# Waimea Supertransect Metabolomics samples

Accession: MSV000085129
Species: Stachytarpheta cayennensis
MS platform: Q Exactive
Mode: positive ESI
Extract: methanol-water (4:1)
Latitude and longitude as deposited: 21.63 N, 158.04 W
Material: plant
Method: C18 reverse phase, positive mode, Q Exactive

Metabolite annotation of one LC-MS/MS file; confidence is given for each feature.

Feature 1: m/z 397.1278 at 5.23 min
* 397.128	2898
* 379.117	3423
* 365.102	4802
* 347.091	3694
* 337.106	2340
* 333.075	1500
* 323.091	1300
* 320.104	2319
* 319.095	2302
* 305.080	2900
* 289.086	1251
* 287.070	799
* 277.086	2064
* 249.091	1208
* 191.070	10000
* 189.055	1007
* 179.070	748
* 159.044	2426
Composition C22H21O7+; not identified further. Possibly formed in the source.
Fragment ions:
397.128 C22H21O7+ (precursor)
379.117 C22H19O6+
365.102 C21H17O6+
347.091 C21H15O5+
333.075 C20H13O5+
323.091 C19H15O5+
320.104 C20H16O4+•
305.080 C19H13O4+
289.086 C19H13O3+
287.070 C19H11O3+
277.086 C18H13O3+
249.091 C17H13O2+
191.070 C11H11O3+
189.055 C11H9O3+
179.070 C10H11O3+
159.044 C10H7O2+

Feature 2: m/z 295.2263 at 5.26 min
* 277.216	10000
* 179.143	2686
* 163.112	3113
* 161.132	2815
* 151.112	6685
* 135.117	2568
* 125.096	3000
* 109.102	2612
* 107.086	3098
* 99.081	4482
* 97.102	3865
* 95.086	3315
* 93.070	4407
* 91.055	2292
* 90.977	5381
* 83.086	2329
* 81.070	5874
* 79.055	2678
Composition C18H31O3+; not identified further.
Fragment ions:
277.216 C18H29O2+
179.143 C12H19O+
163.112 C11H15O+
161.132 C12H17+
151.112 C10H15O+
135.117 C10H15+
125.096 C8H13O+
109.102 C8H13+
107.086 C8H11+
99.081 C6H11O+
97.102 C7H13+
95.086 C7H11+
93.070 C7H9+
91.055 C7H7+
83.086 C6H11+
81.070 C6H9+
79.055 C6H7+

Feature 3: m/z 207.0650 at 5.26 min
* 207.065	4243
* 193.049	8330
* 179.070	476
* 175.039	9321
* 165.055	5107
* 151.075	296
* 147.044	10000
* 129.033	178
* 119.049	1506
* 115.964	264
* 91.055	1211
Composition C11H11O4+; not identified further.
Fragment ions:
207.065 C11H11O4+ (precursor)
193.049 C10H9O4+
179.070 C10H11O3+
175.039 C10H7O3+
165.055 C9H9O3+
147.044 C9H7O2+
119.049 C8H7O+
91.055 C7H7+

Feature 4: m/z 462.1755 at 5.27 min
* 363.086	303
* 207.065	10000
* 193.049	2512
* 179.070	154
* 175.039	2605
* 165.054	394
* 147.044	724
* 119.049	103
Best ion formula, uncertain: C23H28NO9+.
Fragment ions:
207.065 C11H11O4+
193.049 C10H9O4+
175.039 C10H7O3+
147.044 C9H7O2+

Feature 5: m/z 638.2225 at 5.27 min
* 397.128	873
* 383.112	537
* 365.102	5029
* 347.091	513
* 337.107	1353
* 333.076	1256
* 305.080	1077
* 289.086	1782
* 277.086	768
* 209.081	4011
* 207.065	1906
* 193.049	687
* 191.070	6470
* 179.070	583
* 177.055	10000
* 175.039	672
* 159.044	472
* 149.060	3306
Likely formula C33H32O12 ([M+NH4]+, ion C33H36NO12+).
Fragment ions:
397.128 C22H21O7+
383.112 C21H19O7+
365.102 C21H17O6+
347.091 C21H15O5+
337.107 C20H17O5+
333.076 C20H13O5+
305.080 C19H13O4+
289.086 C19H13O3+
277.086 C18H13O3+
209.081 C11H13O4+
207.065 C11H11O4+
193.049 C10H9O4+
191.070 C11H11O3+
179.070 C10H11O3+
177.055 C10H9O3+
175.039 C10H7O3+
159.044 C10H7O2+
149.060 C9H9O2+
